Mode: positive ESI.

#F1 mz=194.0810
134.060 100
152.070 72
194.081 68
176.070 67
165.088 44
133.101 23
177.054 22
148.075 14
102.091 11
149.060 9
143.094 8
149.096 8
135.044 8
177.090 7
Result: Ion formula C10H12NO3+; adduct and structure open. Estimated probability 0.99. Retention time: 2.9 min.
Fragment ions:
194.081 C10H12NO3+ (precursor)
177.054 C10H9O3+
176.070 C10H10NO2+
152.070 C8H10NO2+
149.060 C9H9O2+
148.075 C9H10NO+
135.044 C8H7O2+
134.060 C8H8NO+

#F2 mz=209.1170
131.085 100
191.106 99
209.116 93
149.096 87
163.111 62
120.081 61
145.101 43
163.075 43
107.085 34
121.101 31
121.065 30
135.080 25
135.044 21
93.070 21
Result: The ion is best explained as C12H17O3+. Retention time: 3.0 min.
Fragment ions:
209.116 C12H17O3+ (precursor)
191.106 C12H15O2+
163.111 C11H15O+
163.075 C10H11O2+
149.096 C10H13O+
145.101 C11H13+
135.080 C9H11O+
135.044 C8H7O2+
131.085 C10H11+
121.101 C9H13+
121.065 C8H9O+
107.085 C8H11+
93.070 C7H9+

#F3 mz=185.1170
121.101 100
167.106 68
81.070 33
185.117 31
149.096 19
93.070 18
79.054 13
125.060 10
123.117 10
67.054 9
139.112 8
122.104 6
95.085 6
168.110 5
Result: Ion formula C10H17O3+; adduct and structure open. Estimated probability 1.00. Retention time: 3.0 min.
Fragment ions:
185.117 C10H17O3+ (precursor)
167.106 C10H15O2+
149.096 C10H13O+
139.112 C9H15O+
125.060 C7H9O2+
123.117 C9H15+
121.101 C9H13+
95.085 C7H11+
93.070 C7H9+
81.070 C6H9+
79.054 C6H7+
67.054 C5H7+

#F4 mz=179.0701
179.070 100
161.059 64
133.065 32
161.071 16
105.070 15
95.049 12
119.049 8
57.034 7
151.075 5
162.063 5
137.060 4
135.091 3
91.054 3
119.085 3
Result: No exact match. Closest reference: 3,4-dihydroxyphenylglycol, OCC(O)c1ccc(O)c(O)c1 ([M+H-H2O]+ 153.0546), shifted by +26.0157 (+C2H2). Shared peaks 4, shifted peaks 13. That gives C10H11O3+. The scaffold is a hypothesis. Retention time: 3.0 min.
Fragment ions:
179.070 C10H11O3+ (precursor)
161.059 C10H9O2+
151.075 C9H11O2+
137.060 C8H9O2+
133.065 C9H9O+
119.049 C8H7O+
105.070 C8H9+
95.049 C6H7O+

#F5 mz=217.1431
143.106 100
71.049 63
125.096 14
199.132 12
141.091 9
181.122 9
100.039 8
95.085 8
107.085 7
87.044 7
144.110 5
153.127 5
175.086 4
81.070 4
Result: Ion C11H21O4+, likely [M+H]+ of C11H20O4; structure open. Estimated probability 0.93. Retention time: 3.1 min.
Fragment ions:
199.132 C11H19O3+
181.122 C11H17O2+
153.127 C10H17O+
143.106 C8H15O2+
141.091 C8H13O2+
125.096 C8H13O+
107.085 C8H11+
95.085 C7H11+
87.044 C4H7O2+
81.070 C6H9+
71.049 C4H7O+

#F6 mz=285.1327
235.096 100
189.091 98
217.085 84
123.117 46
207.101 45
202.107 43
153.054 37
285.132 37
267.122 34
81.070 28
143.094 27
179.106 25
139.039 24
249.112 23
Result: Ion C14H21O6+, likely [M+H]+ of C14H20O6; structure open. Estimated probability 0.95. Retention time: 3.1 min.
Fragment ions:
285.132 C14H21O6+ (precursor)
267.122 C14H19O5+
249.112 C14H17O4+
235.096 C13H15O4+
217.085 C13H13O3+
207.101 C12H15O3+
189.091 C12H13O2+
179.106 C11H15O2+
153.054 C8H9O3+
139.039 C7H7O3+
123.117 C9H15+
81.070 C6H9+

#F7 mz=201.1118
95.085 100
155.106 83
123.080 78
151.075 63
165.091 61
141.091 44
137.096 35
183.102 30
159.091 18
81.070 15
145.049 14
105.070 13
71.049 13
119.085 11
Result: Ion formula C10H17O4+; adduct and structure open. Estimated probability 1.00. Retention time: 3.1 min.
Fragment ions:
183.102 C10H15O3+
165.091 C10H13O2+
155.106 C9H15O2+
151.075 C9H11O2+
145.049 C6H9O4+
141.091 C8H13O2+
137.096 C9H13O+
123.080 C8H11O+
119.085 C9H11+
105.070 C8H9+
95.085 C7H11+
81.070 C6H9+
71.049 C4H7O+

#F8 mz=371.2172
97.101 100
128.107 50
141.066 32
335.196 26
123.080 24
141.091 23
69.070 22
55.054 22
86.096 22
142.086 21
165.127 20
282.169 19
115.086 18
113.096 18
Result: Level 4: C18H31N2O6+. Retention time: 3.1 min.
Fragment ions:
335.196 C18H27N2O4+
282.169 C15H24NO4+
165.127 C11H17O+
142.086 C7H12NO2+
141.091 C8H13O2+
141.066 C6H9N2O2+
128.107 C7H14NO+
123.080 C8H11O+
115.086 C5H11N2O+
113.096 C7H13O+
97.101 C7H13+
86.096 C5H12N+
69.070 C5H9+
55.054 C4H7+

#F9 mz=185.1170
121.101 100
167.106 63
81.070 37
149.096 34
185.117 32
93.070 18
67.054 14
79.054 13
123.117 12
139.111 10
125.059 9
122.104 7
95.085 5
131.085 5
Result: Ion formula C10H17O3+; adduct and structure open. Estimated probability 1.00. Retention time: 3.2 min.
Fragment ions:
185.117 C10H17O3+ (precursor)
167.106 C10H15O2+
149.096 C10H13O+
139.111 C9H15O+
131.085 C10H11+
125.059 C7H9O2+
123.117 C9H15+
121.101 C9H13+
95.085 C7H11+
93.070 C7H9+
81.070 C6H9+
79.054 C6H7+
67.054 C5H7+

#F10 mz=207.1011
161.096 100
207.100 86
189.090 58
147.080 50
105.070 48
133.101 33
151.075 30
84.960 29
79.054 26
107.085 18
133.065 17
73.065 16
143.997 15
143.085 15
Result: Precursor ion composition C12H15O3+; no structure assigned. Retention time: 3.2 min.
Fragment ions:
207.100 C12H15O3+ (precursor)
189.090 C12H13O2+
161.096 C11H13O+
151.075 C9H11O2+
147.080 C10H11O+
143.085 C11H11+
133.101 C10H13+
133.065 C9H9O+
107.085 C8H11+
105.070 C8H9+
79.054 C6H7+
73.065 C4H9O+

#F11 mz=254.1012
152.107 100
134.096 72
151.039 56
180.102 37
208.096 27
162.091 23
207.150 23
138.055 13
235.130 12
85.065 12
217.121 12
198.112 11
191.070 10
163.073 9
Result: Ion formula C12H16NO5+; adduct and structure open. Estimated probability 0.99. Retention time: 3.2 min.
Fragment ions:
208.096 C11H14NO3+
198.112 C10H16NO3+
191.070 C11H11O3+
180.102 C10H14NO2+
162.091 C10H12NO+
152.107 C9H14NO+
151.039 C8H7O3+
138.055 C7H8NO2+
134.096 C9H12N+
85.065 C5H9O+

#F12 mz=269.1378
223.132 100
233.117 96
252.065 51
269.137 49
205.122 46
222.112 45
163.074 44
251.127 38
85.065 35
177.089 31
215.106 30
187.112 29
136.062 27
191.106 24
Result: Ion C14H21O5+, likely [M+H]+ of C14H20O5; structure open. Estimated probability 0.94. Retention time: 3.3 min.
Fragment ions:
269.137 C14H21O5+ (precursor)
251.127 C14H19O4+
233.117 C14H17O3+
223.132 C13H19O3+
215.106 C14H15O2+
205.122 C13H17O2+
191.106 C12H15O2+
187.112 C13H15O+
85.065 C5H9O+

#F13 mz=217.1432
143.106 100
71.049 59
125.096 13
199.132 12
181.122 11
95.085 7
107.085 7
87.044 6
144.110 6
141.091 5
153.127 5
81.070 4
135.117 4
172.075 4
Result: Ion C11H21O4+, likely [M+H]+ of C11H20O4; structure open. Estimated probability 0.93. Retention time: 3.3 min.
Fragment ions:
199.132 C11H19O3+
181.122 C11H17O2+
153.127 C10H17O+
143.106 C8H15O2+
141.091 C8H13O2+
125.096 C8H13O+
107.085 C8H11+
95.085 C7H11+
87.044 C4H7O2+
71.049 C4H7O+

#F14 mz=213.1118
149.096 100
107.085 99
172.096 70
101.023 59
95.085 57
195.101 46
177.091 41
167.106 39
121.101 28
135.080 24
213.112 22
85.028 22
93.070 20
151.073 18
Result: Ion formula C11H17O4+; adduct and structure open. Estimated probability 1.00. Retention time: 3.3 min.
Fragment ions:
213.112 C11H17O4+ (precursor)
195.101 C11H15O3+
177.091 C11H13O2+
167.106 C10H15O2+
149.096 C10H13O+
135.080 C9H11O+
121.101 C9H13+
107.085 C8H11+
101.023 C4H5O3+
95.085 C7H11+
93.070 C7H9+
85.028 C4H5O2+

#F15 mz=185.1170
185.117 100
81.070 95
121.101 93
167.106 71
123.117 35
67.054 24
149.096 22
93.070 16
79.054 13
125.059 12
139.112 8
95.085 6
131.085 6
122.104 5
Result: Ion C10H17O3+, likely [M+H]+ of C10H16O3; structure open. Estimated probability 0.94. Retention time: 3.3 min.
Fragment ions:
185.117 C10H17O3+ (precursor)
167.106 C10H15O2+
149.096 C10H13O+
139.112 C9H15O+
131.085 C10H11+
125.059 C7H9O2+
123.117 C9H15+
121.101 C9H13+
95.085 C7H11+
93.070 C7H9+
81.070 C6H9+
79.054 C6H7+
67.054 C5H7+

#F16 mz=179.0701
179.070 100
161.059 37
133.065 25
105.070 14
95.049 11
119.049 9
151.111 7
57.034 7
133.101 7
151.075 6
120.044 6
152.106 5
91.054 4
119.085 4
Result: Ion C10H11O3+, likely [M+H]+ of C10H10O3; structure open. Estimated probability 0.84. Retention time: 3.3 min.
Fragment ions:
179.070 C10H11O3+ (precursor)
161.059 C10H9O2+
151.075 C9H11O2+
133.065 C9H9O+
119.049 C8H7O+
105.070 C8H9+
95.049 C6H7O+
91.054 C7H7+
57.034 C3H5O+

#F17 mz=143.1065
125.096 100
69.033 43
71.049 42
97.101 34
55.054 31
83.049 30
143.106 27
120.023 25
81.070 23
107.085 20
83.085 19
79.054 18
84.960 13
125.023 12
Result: Ion formula C8H15O2+; adduct and structure open. May be an in-source fragment. Estimated probability 0.99. Retention time: 3.4 min.
Fragment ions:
143.106 C8H15O2+ (precursor)
125.096 C8H13O+
107.085 C8H11+
97.101 C7H13+
83.085 C6H11+
83.049 C5H7O+
81.070 C6H9+
79.054 C6H7+
71.049 C4H7O+
69.033 C4H5O+
55.054 C4H7+

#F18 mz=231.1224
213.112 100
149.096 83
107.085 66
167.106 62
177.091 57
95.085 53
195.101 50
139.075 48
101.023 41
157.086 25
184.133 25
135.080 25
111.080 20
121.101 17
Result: Ion C11H19O5+; neutral C11H18O5, RDBE 3; structure open. Retention time: 3.4 min.
Fragment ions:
213.112 C11H17O4+
195.101 C11H15O3+
177.091 C11H13O2+
167.106 C10H15O2+
157.086 C8H13O3+
149.096 C10H13O+
139.075 C8H11O2+
135.080 C9H11O+
121.101 C9H13+
111.080 C7H11O+
107.085 C8H11+
101.023 C4H5O3+
95.085 C7H11+

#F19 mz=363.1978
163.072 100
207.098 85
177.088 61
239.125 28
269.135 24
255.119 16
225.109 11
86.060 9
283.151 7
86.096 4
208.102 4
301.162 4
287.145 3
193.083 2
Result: Ion C13H27N6O6+, likely [M+H]+ of C13H26N6O6; structure open. Estimated probability 0.94. Retention time: 3.4 min.
Fragment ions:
283.151 C11H19N6O3+
269.135 C10H17N6O3+
177.088 C7H9N6+
163.072 C6H7N6+
86.096 C5H12N+
86.060 C4H8NO+
Chance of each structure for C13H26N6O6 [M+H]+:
COCN(CO)c1nc(N(CO)COC)nc(N(COC)COC)n1, p=46%
COCN(COC)c1nc(N(CO)CO)nc(N(COC)COC)n1, p=23%
other, p=31%

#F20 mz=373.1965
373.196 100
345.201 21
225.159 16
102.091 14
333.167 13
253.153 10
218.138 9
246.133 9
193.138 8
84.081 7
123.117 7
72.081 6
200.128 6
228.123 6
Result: Ion formula C17H29N2O7+; adduct and structure open. Estimated probability 0.93. Retention time: 3.4 min.
Fragment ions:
373.196 C17H29N2O7+ (precursor)
345.201 C16H29N2O6+
253.153 C13H21N2O3+
246.133 C11H20NO5+
228.123 C11H18NO4+
225.159 C12H21N2O2+
218.138 C10H20NO4+
200.128 C10H18NO3+
123.117 C9H15+
102.091 C5H12NO+
84.081 C5H10N+
72.081 C4H10N+

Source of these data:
Sample origin: Alternaria
MS platform: Q Exactive
Extract: ethyl acetate
Method: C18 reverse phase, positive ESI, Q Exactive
Material: fungal culture extract
Time: 3 weeks
Study: Chemical and Genetic Fungal Diversity
